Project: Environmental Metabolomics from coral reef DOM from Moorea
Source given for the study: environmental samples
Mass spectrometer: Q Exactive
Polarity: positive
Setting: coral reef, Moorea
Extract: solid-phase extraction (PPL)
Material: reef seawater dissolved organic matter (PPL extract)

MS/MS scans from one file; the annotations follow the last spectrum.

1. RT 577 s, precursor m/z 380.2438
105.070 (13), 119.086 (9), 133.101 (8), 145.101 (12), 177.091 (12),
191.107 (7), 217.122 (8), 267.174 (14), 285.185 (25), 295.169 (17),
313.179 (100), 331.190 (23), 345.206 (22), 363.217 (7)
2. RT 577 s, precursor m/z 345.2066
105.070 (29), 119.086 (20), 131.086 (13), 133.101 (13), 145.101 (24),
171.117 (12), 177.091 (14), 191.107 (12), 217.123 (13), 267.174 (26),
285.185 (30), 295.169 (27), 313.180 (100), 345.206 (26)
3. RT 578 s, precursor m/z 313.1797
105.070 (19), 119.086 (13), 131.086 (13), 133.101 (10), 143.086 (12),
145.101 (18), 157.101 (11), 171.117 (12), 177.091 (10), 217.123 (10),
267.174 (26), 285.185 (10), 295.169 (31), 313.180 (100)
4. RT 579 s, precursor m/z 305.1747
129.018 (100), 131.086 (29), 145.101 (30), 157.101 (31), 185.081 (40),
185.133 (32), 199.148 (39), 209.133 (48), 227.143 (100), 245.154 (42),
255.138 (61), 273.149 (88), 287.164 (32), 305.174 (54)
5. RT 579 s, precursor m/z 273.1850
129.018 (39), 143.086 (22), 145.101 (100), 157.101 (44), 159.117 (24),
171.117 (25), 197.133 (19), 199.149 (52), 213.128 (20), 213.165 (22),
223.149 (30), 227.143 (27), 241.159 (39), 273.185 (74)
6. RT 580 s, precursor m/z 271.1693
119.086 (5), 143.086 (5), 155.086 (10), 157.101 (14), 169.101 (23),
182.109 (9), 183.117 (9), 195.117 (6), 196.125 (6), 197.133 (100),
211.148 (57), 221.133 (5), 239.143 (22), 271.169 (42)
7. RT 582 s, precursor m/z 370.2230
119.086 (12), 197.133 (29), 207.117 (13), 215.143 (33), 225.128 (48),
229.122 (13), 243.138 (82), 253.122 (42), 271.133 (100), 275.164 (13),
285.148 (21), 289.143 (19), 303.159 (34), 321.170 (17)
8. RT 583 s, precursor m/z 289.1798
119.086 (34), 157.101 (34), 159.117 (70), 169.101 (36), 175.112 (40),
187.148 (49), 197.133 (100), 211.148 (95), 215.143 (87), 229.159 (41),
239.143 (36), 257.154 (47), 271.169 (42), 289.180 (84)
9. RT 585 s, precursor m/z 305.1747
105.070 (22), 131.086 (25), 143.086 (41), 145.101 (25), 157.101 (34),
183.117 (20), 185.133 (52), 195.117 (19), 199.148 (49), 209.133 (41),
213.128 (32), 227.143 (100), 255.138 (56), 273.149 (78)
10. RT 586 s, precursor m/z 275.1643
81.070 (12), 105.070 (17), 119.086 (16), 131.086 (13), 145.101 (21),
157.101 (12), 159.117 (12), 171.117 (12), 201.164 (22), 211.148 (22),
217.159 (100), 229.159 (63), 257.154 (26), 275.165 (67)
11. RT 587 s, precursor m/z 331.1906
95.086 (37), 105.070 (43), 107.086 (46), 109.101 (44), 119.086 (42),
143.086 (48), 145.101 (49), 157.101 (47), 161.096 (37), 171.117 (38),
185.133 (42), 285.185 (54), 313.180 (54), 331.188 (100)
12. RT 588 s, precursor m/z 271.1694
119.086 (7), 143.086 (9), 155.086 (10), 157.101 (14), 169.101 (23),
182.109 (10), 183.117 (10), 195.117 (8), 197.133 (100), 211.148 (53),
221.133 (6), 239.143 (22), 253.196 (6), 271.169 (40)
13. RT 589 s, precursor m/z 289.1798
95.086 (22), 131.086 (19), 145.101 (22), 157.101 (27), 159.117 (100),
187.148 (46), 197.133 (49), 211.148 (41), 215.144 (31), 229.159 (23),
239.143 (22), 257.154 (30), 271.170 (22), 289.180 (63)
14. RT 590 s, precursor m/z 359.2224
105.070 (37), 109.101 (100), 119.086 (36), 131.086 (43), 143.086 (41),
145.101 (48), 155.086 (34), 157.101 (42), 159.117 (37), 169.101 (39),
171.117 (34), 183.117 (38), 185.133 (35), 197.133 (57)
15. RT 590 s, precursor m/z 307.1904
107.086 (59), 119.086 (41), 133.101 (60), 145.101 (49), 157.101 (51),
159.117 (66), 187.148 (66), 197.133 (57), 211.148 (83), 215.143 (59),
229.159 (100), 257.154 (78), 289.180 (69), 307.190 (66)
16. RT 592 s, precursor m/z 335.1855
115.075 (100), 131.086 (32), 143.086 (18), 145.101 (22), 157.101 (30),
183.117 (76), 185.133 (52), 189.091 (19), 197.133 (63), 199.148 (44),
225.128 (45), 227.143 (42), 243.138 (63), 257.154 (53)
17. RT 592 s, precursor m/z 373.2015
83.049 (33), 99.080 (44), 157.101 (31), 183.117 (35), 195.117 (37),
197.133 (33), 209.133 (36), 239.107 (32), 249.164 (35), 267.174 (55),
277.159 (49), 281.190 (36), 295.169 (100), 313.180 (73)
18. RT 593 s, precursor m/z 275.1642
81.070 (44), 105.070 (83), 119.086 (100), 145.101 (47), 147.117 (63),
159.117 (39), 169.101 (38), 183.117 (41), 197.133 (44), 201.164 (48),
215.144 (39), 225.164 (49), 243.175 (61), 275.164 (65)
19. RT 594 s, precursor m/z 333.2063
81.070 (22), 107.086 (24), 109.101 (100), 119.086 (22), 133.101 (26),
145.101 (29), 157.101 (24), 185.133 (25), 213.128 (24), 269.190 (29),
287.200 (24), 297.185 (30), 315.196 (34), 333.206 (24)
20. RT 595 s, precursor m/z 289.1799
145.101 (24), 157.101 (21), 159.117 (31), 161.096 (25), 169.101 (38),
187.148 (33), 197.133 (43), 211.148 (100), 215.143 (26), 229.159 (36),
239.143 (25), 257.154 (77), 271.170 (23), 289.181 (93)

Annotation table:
1 (380.2438): Composition C21H34NO5+; not identified further. Confidence 1.00.
2 (345.2066): Composition C21H29O4+; not identified further. Confidence 1.00.
3 (313.1797): Composition C20H25O3+; not identified further. May be an in-source fragment of 1.
4 (305.1747): Composition C18H25O4+; not identified further.
5 (273.1850): Composition C18H25O2+; not identified further.
6 (271.1693): Composition C18H23O2+; not identified further.
7 (370.2230): Ion C19H32NO6+, likely [M+NH4]+ of C19H28O6; structure open.
8 (289.1798): Composition C18H25O3+; not identified further. Confidence 1.00.
9 (305.1747): Composition C18H25O4+; not identified further.
10 (275.1643): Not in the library, but it fragments like Damsin (C=C1C(=O)OC2C1CCC(C)C1CCC(=O)C12C) offset by +26.0157 = +C2H2. That gives C17H22O3 ([M+H]+). The formula is firmer than the structure.
11 (331.1906): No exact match. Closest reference: a known compound, CC1(C(=O)O)CCCC2(C)C1CCC13CC(CCC21)C1(CO)OC31 ([M+H-H2O]+ 317.2111), shifted by +13.9793 (+O -H2). That gives C20H27O4+. Treat the relationship as a lead only.
12 (271.1694): Composition C18H23O2+; not identified further.
13 (289.1798): Composition C18H25O3+; not identified further. Confidence 1.00.
14 (359.2224): Composition C22H31O4+; not identified further. Confidence 1.00.
15 (307.1904): Composition C18H27O4+; not identified further.
16 (335.1855): Composition C19H27O5+; not identified further. Confidence 1.00.
17 (373.2015): Composition C22H29O5+; not identified further.
18 (275.1642): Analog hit: 7-hydroxy-1,4a-dimethyl-9-oxo-7-propan-2-yl-2,3,4,4b,5,6,10,10a-octahydrophenanthrene-1-carboxylic acid | CC(C)C1(O)C=C2C(=O)CC3C(C)(C(=O)O)CCCC3(C)C2CC1 | [M+H-H2O]+ | delta -42.0470 | -C3H6. Ion formula C17H23O3+. The formula is firmer than the structure.
19 (333.2063): Composition C20H29O4+; not identified further.
20 (289.1799): Composition C18H25O3+; not identified further. Confidence 1.00.
